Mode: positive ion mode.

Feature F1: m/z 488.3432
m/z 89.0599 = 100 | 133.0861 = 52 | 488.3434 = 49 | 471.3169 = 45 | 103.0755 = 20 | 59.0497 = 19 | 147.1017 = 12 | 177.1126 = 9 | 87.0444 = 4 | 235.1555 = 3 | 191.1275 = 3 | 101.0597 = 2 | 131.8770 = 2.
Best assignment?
Likely formula C22H46O10 ([M+NH4]+, ion C22H50NO10+). Class: Organooxygen compounds. Confidence 0.96. Observed at 4.3 min.
Assigned peaks: 488.3434: C22H50NO10+ (precursor); 471.3169: C22H47O10+; 177.1126: C8H17O4+; 147.1017: C7H15O3+; 133.0861: C6H13O3+; 103.0755: C5H11O2+; 89.0599: C4H9O2+; 59.0497: C3H7O+
Chance of each structure for C22H46O10 [M+NH4]+: 0.28 CCCOCCOCCOCCOCCOCCOCCOCCOCCOCCOC; 0.11 COCCOCCOCCOCCOCCOCCOCCOCCOCCOC(C)C; 0.61 something else

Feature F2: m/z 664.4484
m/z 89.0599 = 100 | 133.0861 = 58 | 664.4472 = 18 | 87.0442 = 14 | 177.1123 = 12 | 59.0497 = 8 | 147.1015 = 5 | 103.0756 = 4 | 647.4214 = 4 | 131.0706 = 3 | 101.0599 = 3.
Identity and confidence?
Likely formula C30H62O14 ([M+NH4]+, ion C30H66NO14+). Class: Organooxygen compounds. Confidence 0.97. Observed at 4.8 min.
Assigned peaks: 664.4472: C30H66NO14+ (precursor); 177.1123: C8H17O4+; 147.1015: C7H15O3+; 133.0861: C6H13O3+; 89.0599: C4H9O2+; 87.0442: C4H7O2+; 59.0497: C3H7O+

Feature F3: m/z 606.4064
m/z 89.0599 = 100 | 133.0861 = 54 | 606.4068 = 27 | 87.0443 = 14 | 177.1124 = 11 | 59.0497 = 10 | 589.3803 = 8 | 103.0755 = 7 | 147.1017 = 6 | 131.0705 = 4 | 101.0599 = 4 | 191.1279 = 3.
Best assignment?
Likely formula C27H56O13 ([M+NH4]+, ion C27H60NO13+). Class: Organooxygen compounds. Confidence 0.99. Observed at 4.3 min.
Assigned peaks: 606.4068: C27H60NO13+ (precursor); 589.3803: C27H57O13+; 177.1124: C8H17O4+; 147.1017: C7H15O3+; 133.0861: C6H13O3+; 103.0755: C5H11O2+; 89.0599: C4H9O2+; 87.0443: C4H7O2+; 59.0497: C3H7O+

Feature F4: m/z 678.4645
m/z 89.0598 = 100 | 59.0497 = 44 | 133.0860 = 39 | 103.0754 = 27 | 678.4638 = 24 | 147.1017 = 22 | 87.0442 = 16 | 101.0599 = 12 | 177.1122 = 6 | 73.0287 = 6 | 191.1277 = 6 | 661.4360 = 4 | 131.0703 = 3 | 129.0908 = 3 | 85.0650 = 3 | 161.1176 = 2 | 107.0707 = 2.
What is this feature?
Likely formula C31H64O14 ([M+NH4]+, ion C31H68NO14+). Class: Organooxygen compounds. Confidence 0.95. Observed at 5.0 min.
Assigned peaks: 678.4638: C31H68NO14+ (precursor); 661.4360: C31H65O14+; 191.1277: C9H19O4+; 177.1122: C8H17O4+; 147.1017: C7H15O3+; 133.0860: C6H13O3+; 103.0754: C5H11O2+; 101.0599: C5H9O2+; 89.0598: C4H9O2+; 87.0442: C4H7O2+; 73.0287: C3H5O2+; 59.0497: C3H7O+

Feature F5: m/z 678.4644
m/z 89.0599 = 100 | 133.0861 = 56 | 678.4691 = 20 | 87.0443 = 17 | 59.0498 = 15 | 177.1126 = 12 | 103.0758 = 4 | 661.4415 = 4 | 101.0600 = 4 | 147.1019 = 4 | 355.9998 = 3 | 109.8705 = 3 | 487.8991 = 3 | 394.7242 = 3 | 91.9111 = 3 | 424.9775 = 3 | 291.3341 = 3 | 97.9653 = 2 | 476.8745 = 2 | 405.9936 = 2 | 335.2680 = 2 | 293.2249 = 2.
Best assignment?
Likely formula C31H64O14 ([M+NH4]+, ion C31H68NO14+). Class: Organooxygen compounds. Confidence 0.93. Observed at 5.2 min.
Assigned peaks: 678.4691: C31H68NO14+ (precursor); 661.4415: C31H65O14+; 177.1126: C8H17O4+; 133.0861: C6H13O3+; 103.0758: C5H11O2+; 89.0599: C4H9O2+; 87.0443: C4H7O2+; 59.0498: C3H7O+

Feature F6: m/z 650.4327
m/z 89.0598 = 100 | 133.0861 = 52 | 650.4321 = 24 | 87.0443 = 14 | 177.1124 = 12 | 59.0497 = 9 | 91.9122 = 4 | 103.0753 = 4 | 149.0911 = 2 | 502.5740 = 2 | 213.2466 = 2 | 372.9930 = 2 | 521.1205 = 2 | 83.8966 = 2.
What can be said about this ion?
Likely formula C29H60O14 ([M+NH4]+, ion C29H64NO14+). Class: Organooxygen compounds. Confidence 0.91. Observed at 4.5 min.
Assigned peaks: 650.4321: C29H64NO14+ (precursor); 177.1124: C8H17O4+; 133.0861: C6H13O3+; 89.0598: C4H9O2+; 87.0443: C4H7O2+; 59.0497: C3H7O+

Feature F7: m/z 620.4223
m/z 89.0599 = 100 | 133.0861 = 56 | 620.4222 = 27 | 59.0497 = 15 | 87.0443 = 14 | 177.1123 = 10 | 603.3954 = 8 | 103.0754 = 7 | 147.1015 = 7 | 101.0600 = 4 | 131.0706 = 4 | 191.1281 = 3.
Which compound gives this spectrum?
Likely formula C28H58O13 ([M+NH4]+, ion C28H62NO13+). Confidence 0.96. Observed at 4.7 min.
Assigned peaks: 620.4222: C28H62NO13+ (precursor); 603.3954: C28H59O13+; 177.1123: C8H17O4+; 147.1015: C7H15O3+; 133.0861: C6H13O3+; 103.0754: C5H11O2+; 89.0599: C4H9O2+; 87.0443: C4H7O2+; 59.0497: C3H7O+

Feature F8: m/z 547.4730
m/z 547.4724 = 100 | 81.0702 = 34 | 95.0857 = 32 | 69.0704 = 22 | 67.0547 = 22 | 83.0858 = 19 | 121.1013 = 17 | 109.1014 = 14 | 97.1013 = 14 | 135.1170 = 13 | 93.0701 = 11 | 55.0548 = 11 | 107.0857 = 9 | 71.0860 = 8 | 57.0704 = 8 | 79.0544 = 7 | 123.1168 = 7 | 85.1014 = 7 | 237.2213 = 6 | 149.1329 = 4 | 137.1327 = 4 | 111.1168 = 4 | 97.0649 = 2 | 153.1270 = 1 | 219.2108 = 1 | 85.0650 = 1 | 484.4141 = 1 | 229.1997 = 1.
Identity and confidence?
Likely formula C35H64O5 ([M+H-H2O]+, ion C35H63O4+). Class: Glycerolipids. Confidence 0.95. Observed at 9.3 min.
Assigned peaks: 547.4724: C35H63O4+ (precursor); 237.2213: C16H29O+; 153.1270: C10H17O+; 149.1329: C11H17+; 137.1327: C10H17+; 135.1170: C10H15+; 123.1168: C9H15+; 121.1013: C9H13+; 111.1168: C8H15+; 109.1014: C8H13+; 107.0857: C8H11+; 97.1013: C7H13+; 97.0649: C6H9O+; 95.0857: C7H11+; 93.0701: C7H9+; 85.1014: C6H13+; 83.0858: C6H11+; 81.0702: C6H9+; 79.0544: C6H7+; 71.0860: C5H11+; 69.0704: C5H9+; 67.0547: C5H7+; 57.0704: C4H9+; 55.0548: C4H7+

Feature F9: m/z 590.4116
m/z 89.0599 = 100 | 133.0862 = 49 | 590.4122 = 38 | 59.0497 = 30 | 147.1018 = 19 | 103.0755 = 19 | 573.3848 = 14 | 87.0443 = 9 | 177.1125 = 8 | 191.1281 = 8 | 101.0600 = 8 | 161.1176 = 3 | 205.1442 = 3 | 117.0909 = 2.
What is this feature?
Likely formula C27H56O12 ([M+NH4]+, ion C27H60NO12+). Class: Organooxygen compounds. Confidence 0.97. Observed at 4.9 min.
Assigned peaks: 590.4122: C27H60NO12+ (precursor); 573.3848: C27H57O12+; 191.1281: C9H19O4+; 177.1125: C8H17O4+; 147.1018: C7H15O3+; 133.0862: C6H13O3+; 103.0755: C5H11O2+; 101.0600: C5H9O2+; 89.0599: C4H9O2+; 87.0443: C4H7O2+; 59.0497: C3H7O+

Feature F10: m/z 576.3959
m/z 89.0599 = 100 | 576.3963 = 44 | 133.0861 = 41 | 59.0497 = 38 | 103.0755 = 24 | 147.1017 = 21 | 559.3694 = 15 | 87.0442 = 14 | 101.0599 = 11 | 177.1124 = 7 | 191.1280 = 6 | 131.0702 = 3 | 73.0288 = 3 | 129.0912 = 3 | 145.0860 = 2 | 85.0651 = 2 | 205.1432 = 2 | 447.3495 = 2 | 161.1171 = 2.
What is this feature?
Likely formula C26H54O12 ([M+NH4]+, ion C26H58NO12+). Class: Organooxygen compounds. Confidence 0.97. Observed at 4.4 min.
Assigned peaks: 576.3963: C26H58NO12+ (precursor); 559.3694: C26H55O12+; 191.1280: C9H19O4+; 177.1124: C8H17O4+; 147.1017: C7H15O3+; 133.0861: C6H13O3+; 103.0755: C5H11O2+; 101.0599: C5H9O2+; 89.0599: C4H9O2+; 87.0442: C4H7O2+; 59.0497: C3H7O+
Chance of each structure for C26H54O12 [M+NH4]+: 0.21 COCCOCCOCCOCCOCCOCCOCCOCCOCCOCCOCCOC(C)C; 0.09 CCCOCCOCCOCCOCCOCCOCCOCCOCCOCCOCCOCCOC; 0.04 CCCOCCOCCOCCOCC(COCCOCCOCCOC)OCCOCCOCCOC; 0.66 something else

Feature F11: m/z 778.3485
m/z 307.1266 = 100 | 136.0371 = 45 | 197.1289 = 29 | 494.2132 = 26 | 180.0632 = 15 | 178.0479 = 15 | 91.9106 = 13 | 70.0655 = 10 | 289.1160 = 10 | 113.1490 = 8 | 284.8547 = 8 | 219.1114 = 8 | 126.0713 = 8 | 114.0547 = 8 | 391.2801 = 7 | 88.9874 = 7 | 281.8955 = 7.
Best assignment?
No confident match or formula. Observed at 4.4 min.

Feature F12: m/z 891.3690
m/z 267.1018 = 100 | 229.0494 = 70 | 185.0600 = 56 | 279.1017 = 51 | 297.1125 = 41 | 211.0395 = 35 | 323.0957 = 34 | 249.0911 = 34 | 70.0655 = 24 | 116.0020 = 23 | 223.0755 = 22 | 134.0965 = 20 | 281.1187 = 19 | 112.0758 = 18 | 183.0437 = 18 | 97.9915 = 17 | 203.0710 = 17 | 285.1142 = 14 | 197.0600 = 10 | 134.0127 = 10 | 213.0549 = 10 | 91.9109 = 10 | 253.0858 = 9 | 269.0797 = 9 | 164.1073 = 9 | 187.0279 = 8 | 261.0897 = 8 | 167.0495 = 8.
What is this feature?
Not annotated. Observed at 4.6 min.

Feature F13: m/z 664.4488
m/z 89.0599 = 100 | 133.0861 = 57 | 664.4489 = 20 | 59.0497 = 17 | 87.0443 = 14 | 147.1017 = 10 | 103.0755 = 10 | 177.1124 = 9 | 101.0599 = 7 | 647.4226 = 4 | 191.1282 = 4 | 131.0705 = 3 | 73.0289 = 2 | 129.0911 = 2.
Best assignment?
Likely formula C30H62O14 ([M+NH4]+, ion C30H66NO14+). Confidence 0.97. Observed at 4.7 min.
Assigned peaks: 664.4489: C30H66NO14+ (precursor); 647.4226: C30H63O14+; 191.1282: C9H19O4+; 177.1124: C8H17O4+; 147.1017: C7H15O3+; 133.0861: C6H13O3+; 103.0755: C5H11O2+; 101.0599: C5H9O2+; 89.0599: C4H9O2+; 87.0443: C4H7O2+; 59.0497: C3H7O+

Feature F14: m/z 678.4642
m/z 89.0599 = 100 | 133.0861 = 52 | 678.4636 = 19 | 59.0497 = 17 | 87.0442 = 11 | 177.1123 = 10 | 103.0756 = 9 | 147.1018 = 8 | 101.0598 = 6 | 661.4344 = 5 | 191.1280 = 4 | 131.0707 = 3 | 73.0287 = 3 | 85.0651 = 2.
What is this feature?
Likely formula C31H64O14 ([M+NH4]+, ion C31H68NO14+). Class: Organooxygen compounds. Confidence 0.95. Observed at 5.1 min.
Assigned peaks: 678.4636: C31H68NO14+ (precursor); 661.4344: C31H65O14+; 191.1280: C9H19O4+; 177.1123: C8H17O4+; 147.1018: C7H15O3+; 133.0861: C6H13O3+; 103.0756: C5H11O2+; 101.0598: C5H9O2+; 89.0599: C4H9O2+; 87.0442: C4H7O2+; 59.0497: C3H7O+

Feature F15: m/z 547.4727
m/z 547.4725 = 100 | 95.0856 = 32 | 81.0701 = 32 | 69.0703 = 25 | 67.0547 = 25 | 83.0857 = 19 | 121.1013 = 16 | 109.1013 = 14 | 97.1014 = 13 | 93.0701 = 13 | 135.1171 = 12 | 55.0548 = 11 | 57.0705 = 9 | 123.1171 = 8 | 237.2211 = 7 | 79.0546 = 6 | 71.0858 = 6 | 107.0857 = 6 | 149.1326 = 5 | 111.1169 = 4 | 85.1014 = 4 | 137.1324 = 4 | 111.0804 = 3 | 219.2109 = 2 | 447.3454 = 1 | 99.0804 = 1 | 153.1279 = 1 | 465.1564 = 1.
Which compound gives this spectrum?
Likely formula C35H64O5 ([M+H-H2O]+, ion C35H63O4+). Class: Glycerolipids. Confidence 0.95. Observed at 9.4 min.
Assigned peaks: 547.4725: C35H63O4+ (precursor); 447.3454: C28H47O4+; 237.2211: C16H29O+; 219.2109: C16H27+; 149.1326: C11H17+; 137.1324: C10H17+; 135.1171: C10H15+; 123.1171: C9H15+; 121.1013: C9H13+; 111.1169: C8H15+; 111.0804: C7H11O+; 109.1013: C8H13+; 107.0857: C8H11+; 99.0804: C6H11O+; 97.1014: C7H13+; 95.0856: C7H11+; 93.0701: C7H9+; 85.1014: C6H13+; 83.0857: C6H11+; 81.0701: C6H9+; 79.0546: C6H7+; 71.0858: C5H11+; 69.0703: C5H9+; 67.0547: C5H7+; 57.0705: C4H9+; 55.0548: C4H7+

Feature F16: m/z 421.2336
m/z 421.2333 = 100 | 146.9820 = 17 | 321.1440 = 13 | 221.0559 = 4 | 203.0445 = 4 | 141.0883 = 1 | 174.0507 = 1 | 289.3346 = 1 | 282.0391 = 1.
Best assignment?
Likely formula C18H39O7P ([M+Na]+, ion C18H39NaO7P+). Class: Organic phosphoric acids and derivatives. Confidence 1.00. Observed at 9.4 min.
Assigned peaks: 421.2333: C18H39NaO7P+ (precursor); 321.1440: C12H27NaO6P+; 203.0445: C6H13NaO4P+; 146.9820: C2H5NaO4P+; 141.0883: C6H14NaO2+
Chance of each structure for C18H39O7P [M+Na]+: 0.17 Tri(butoxyethyl)phosphate, CCCCOCCOP(=O)(OCCOCCCC)OCCOCCCC; 0.83 something else

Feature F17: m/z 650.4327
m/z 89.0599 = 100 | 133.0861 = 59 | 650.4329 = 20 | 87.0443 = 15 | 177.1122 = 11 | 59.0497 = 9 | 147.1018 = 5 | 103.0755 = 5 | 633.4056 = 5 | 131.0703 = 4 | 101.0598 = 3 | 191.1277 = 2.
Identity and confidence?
Likely formula C29H60O14 ([M+NH4]+, ion C29H64NO14+). Class: Organooxygen compounds. Confidence 0.92. Observed at 4.4 min.
Assigned peaks: 650.4329: C29H64NO14+ (precursor); 633.4056: C29H61O14+; 177.1122: C8H17O4+; 147.1018: C7H15O3+; 133.0861: C6H13O3+; 131.0703: C6H11O3+; 103.0755: C5H11O2+; 89.0599: C4H9O2+; 87.0443: C4H7O2+; 59.0497: C3H7O+

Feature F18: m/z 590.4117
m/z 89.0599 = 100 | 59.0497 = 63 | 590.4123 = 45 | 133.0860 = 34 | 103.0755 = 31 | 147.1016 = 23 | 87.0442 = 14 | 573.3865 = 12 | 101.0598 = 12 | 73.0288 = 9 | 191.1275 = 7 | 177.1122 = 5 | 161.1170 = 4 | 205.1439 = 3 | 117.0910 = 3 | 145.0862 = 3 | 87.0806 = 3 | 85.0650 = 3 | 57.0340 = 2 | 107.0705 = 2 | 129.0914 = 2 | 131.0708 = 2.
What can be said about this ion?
Likely formula C27H56O12 ([M+NH4]+, ion C27H60NO12+). Class: Organooxygen compounds. Confidence 0.97. Observed at 4.8 min.
Assigned peaks: 590.4123: C27H60NO12+ (precursor); 573.3865: C27H57O12+; 191.1275: C9H19O4+; 177.1122: C8H17O4+; 147.1016: C7H15O3+; 133.0860: C6H13O3+; 103.0755: C5H11O2+; 101.0598: C5H9O2+; 89.0599: C4H9O2+; 87.0442: C4H7O2+; 73.0288: C3H5O2+; 59.0497: C3H7O+

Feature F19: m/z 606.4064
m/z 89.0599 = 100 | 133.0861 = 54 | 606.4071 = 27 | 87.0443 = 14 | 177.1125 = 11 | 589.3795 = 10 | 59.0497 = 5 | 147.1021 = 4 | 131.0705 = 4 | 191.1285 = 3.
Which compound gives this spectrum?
Likely formula C27H56O13 ([M+NH4]+, ion C27H60NO13+). Class: Organooxygen compounds. Confidence 0.99. Observed at 4.3 min.
Assigned peaks: 606.4071: C27H60NO13+ (precursor); 589.3795: C27H57O13+; 177.1125: C8H17O4+; 147.1021: C7H15O3+; 133.0861: C6H13O3+; 89.0599: C4H9O2+; 87.0443: C4H7O2+; 59.0497: C3H7O+

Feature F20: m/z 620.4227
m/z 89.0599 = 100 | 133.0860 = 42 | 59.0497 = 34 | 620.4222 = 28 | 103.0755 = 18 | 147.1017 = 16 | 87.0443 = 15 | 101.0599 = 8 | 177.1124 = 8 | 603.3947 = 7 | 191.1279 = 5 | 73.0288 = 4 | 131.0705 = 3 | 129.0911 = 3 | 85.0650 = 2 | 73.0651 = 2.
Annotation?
Likely formula C28H58O13 ([M+NH4]+, ion C28H62NO13+). Confidence 0.96. Observed at 4.5 min.
Assigned peaks: 620.4222: C28H62NO13+ (precursor); 603.3947: C28H59O13+; 191.1279: C9H19O4+; 177.1124: C8H17O4+; 147.1017: C7H15O3+; 133.0860: C6H13O3+; 103.0755: C5H11O2+; 101.0599: C5H9O2+; 89.0599: C4H9O2+; 87.0443: C4H7O2+; 59.0497: C3H7O+

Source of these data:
Organisms in the study include: Phaeomoniella chlamydospora, Phaeoacremonium aleophilum, Eutypa lata
Instrument: Q Exactive
Material: fungal culture extract
Title: Fungal Siderophores
Accession: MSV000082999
